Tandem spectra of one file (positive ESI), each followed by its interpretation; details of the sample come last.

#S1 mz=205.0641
W (below 10%): 56.050, 60.045 [C2H6NO+], 72.081 [C4H10N+], 76.022, 84.044, 85.084, 86.032, 86.096, 116.016 [C4H6NOS+], 118.086 [C5H12NO2+], 130.086 [C6H12NO2+], 142.032, 144.102, 146.982, 147.113, 159.113, 162.022, 187.108, 188.038 [C7H10NO3S+], 205.064 [precursor]
M (10-50%): 60.081 [C3H10N+], 84.081 [C5H10N+], 85.011 [C4H5S+], 102.037 [C4H8NS+], 102.055 [C4H8NO2+], 129.102, 145.050
S (above 50% of base peak): 85.028 [C4H5O2+]
Result: Composition C7H13N2O3S+; not identified further. (p = 0.99). RT = 0.3 min.
Possible structures for C7H12N2O3S [M+H]+ (probability): 2-[(2-methyl-1,3-thiazolidine-4-carbonyl)amino]acetic acid, CC1NC(C(=O)NCC(=O)O)CS1 (0.08); C=CSCC(N)C(=O)NCC(=O)O (in silico) (0.04); not listed (0.88)

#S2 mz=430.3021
W (below 10%): 74.060, 84.045, 101.071, 101.107 [C5H13N2+], 102.055, 110.071, 130.050, 130.105, 132.102, 141.102 [C7H13N2O+], 143.118, 147.076, 147.113, 171.113 [C8H15N2O2+], 189.123, 197.165 [C11H21N2O+], 201.123, 224.176 [C12H22N3O+], 228.134, 242.187, 302.206, 317.218
M (10-50%): 70.065, 72.081 [C4H10N+], 86.096 [C5H12N+], 430.303 [precursor]
S (above 50% of base peak): 84.081 [C5H10N+], 129.102
Result: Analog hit: a known compound | CC(C)CC(N)C(=O)NC(CO)C(=O)NC(CCCCN)C(=O)NC(CC(C)C)C(N)=O | [M+H]+ | delta -29.0265 | -CH3N. 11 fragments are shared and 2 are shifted. Ion C20H40N5O5+, neutral C20H39N5O5. Treat the relationship as a lead only. RT = 2.3 min

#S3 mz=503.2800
W (below 10%): 101.071 [C4H9N2O+], 110.071 [C5H8N3+], 130.050 [C5H8NO3+], 130.086 [C6H12NO2+], 157.097 [C7H13N2O2+], 159.076 [C6H11N2O3+], 187.109 [C8H15N2O3+], 199.181 [C11H23N2O+], 215.140 [C10H19N2O3+], 244.167, 258.109 [C10H16N3O5+]
M (10-50%): 72.081 [C4H10N+], 84.044 [C4H6NO+], 84.081 [C5H10N+], 129.102, 147.113 [C6H15N2O2+]
S (above 50% of base peak): 70.065 [C4H8N+], 86.096 [C5H12N+]
Result: Composition C21H39N6O8+; not identified further. This ion alone may not settle the call. (p = 0.90). RT = 0.8 min

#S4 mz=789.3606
W (below 10%): 130.050 [C5H8NO3+], 132.102 [C6H14NO2+], 147.077 [C5H11N2O3+], 155.081 [C7H11N2O2+], 169.097 [C8H13N2O2+], 183.112 [C9H15N2O2+], 201.124 [C9H17N2O3+], 203.139 [C9H19N2O3+], 211.108 [C10H15N2O3+], 258.107, 640.038
M (10-50%): 84.044 [C4H6NO+], 84.081 [C5H10N+], 87.055 [C3H7N2O+], 102.055 [C4H8NO2+], 115.050 [C4H7N2O2+], 129.102, 157.097 [C7H13N2O2+], 187.071 [C7H11N2O4+], 201.087 [C8H13N2O4+], 244.093, 315.131, 343.158
S (above 50% of base peak): 70.065 [C4H8N+], 72.081 [C4H10N+], 86.096 [C5H12N+], 217.082 [C8H13N2O5+], 245.076 [C9H13N2O6+]
Result: C32H53N8O15+; most likely C32H52N8O15 as [M+H]+. No structure assigned. (p = 0.93). RT = 2.5 min

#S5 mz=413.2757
W (below 10%): 56.050, 69.070, 74.060, 84.045 [C4H6NO+], 87.055, 87.100, 88.039, 102.055, 130.086, 136.076 [C8H10NO+], 141.102 [C7H13N2O+], 143.118, 169.097, 203.139, 211.144 [C11H19N2O2+], 298.212 [C15H28N3O3+]
M (10-50%): 72.081 [C4H10N+], 84.081 [C5H10N+], 110.071 [C5H8N3+], 116.071 [C5H10NO2+], 120.081 [C8H10N+], 129.102, 157.134 [C8H17N2O+], 183.149 [C10H19N2O+], 185.129 [C9H17N2O2+], 229.155 [C11H21N2O3+]
S (above 50% of base peak): 70.065 [C4H8N+], 86.096 [C5H12N+]
Result: C20H37N4O5+; most likely C20H36N4O5 as [M+H]+. No structure assigned. Likely class: Polypeptides. (p = 0.96). RT = 2.9 min

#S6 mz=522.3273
W (below 10%): 56.050, 71.069, 74.060 [C3H8NO+], 87.055, 98.060 [C5H8NO+], 101.071 [C4H9N2O+], 102.055 [C4H8NO2+], 126.055 [C6H8NO2+], 136.075 [C8H10NO+], 143.118 [C7H15N2O+], 147.076 [C5H11N2O3+], 157.134, 169.133, 195.113 [C10H15N2O2+], 201.123, 211.144 [C11H19N2O2+], 409.247
M (10-50%): 72.081 [C4H10N+], 84.045 [C4H6NO+], 84.081 [C5H10N+], 110.071 [C5H8N3+], 120.081 [C8H10N+], 129.102, 183.149 [C10H19N2O+], 215.139 [C10H19N2O3+], 312.192 [C15H26N3O4+]
S (above 50% of base peak): 70.065 [C4H8N+], 86.097 [C5H12N+]
Result: C26H44N5O6+; most likely C26H43N5O6 as [M+H]+. No structure assigned. Likely class: Polypeptides. (p = 0.98). RT = 2.6 min

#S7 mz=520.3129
W (below 10%): 56.050 [C3H6N+], 60.045 [C2H6NO+], 74.060, 101.071 [C4H9N2O+], 102.055 [C4H8NO2+], 104.053, 113.071 [C5H9N2O+], 116.071 [C5H10NO2+], 129.066 [C5H9N2O2+], 130.086 [C6H12NO2+], 136.076 [C8H10NO+], 173.129
M (10-50%): 72.081 [C4H10N+], 84.045 [C4H6NO+], 84.081 [C5H10N+], 98.060 [C5H8NO+], 110.071 [C5H8N3+], 120.081 [C8H10N+], 126.055 [C6H8NO2+], 129.102, 183.149 [C10H19N2O+], 195.113 [C10H15N2O2+], 211.144 [C11H19N2O2+], 213.124 [C10H17N2O3+], 310.176 [C15H24N3O4+], 407.229 [C20H31N4O5+]
S (above 50% of base peak): 70.065 [C4H8N+], 86.097 [C5H12N+]
Result: C26H42N5O6+; most likely C26H41N5O6 as [M+H]+. No structure assigned. (p = 0.99). RT = 2.4 min.
Possible structures for C26H41N5O6 [M+H]+ (probability): CCC(C)C(N)C(=O)N1CCCC1C(=O)N1CCCC1C(=O)N1CCCC1C(=O)N1CCCC1C(=O)O (in silico) (0.13); CC(C)CC(N)C(=O)N1CCCC1C(=O)N1CCCC1C(=O)N1CCCC1C(=O)N1CCCC1C(=O)O (in silico) (0.07); not listed (0.80)

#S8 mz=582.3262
W (below 10%): 62.090, 98.060 [C5H8NO+], 105.095, 120.081 [C8H10N+], 136.075 [C8H10NO+], 141.103 [C7H13N2O+], 156.078, 169.096, 192.207, 211.147, 221.975, 226.119 [C10H16N3O3+], 372.188 [C15H26N5O6+], 469.239 [C20H33N6O7+]
M (10-50%): 84.081 [C5H10N+], 86.096 [C5H12N+], 110.071 [C5H8N3+], 129.102, 183.149 [C10H19N2O+]
S (above 50% of base peak): 70.065 [C4H8N+]
Result: C26H44N7O8+; most likely C26H43N7O8 as [M+H]+. No structure assigned. (p = 0.96). RT = 0.6 min

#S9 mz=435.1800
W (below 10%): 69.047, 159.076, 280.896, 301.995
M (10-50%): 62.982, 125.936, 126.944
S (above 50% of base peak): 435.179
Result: Unassigned. RT = 5.1 min

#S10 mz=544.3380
W (below 10%): 60.081, 81.070, 105.110, 108.921, 125.000, 218.796, 232.759, 246.868, 262.100, 301.875, 339.289, 486.268, 544.338 [precursor]
M (10-50%): 86.096 [C5H12N+], 146.982 [C2H5NaO4P+], 485.263 [C23H43NaO7P+]
S (above 50% of base peak): 104.107 [C5H14NO+], 184.073
Result: Composition C26H52NNaO7P+; not identified further. This ion alone may not settle the call. (p = 0.95). RT = 6.6 min

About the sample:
Organism or sample type: Mus musculus
Mass spectrometer: Q Exactive
Method: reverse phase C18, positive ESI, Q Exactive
Material: duodenum
Extract: methanol-water (1:1)
Data set: ABX 3D Mouse Plates 1-16
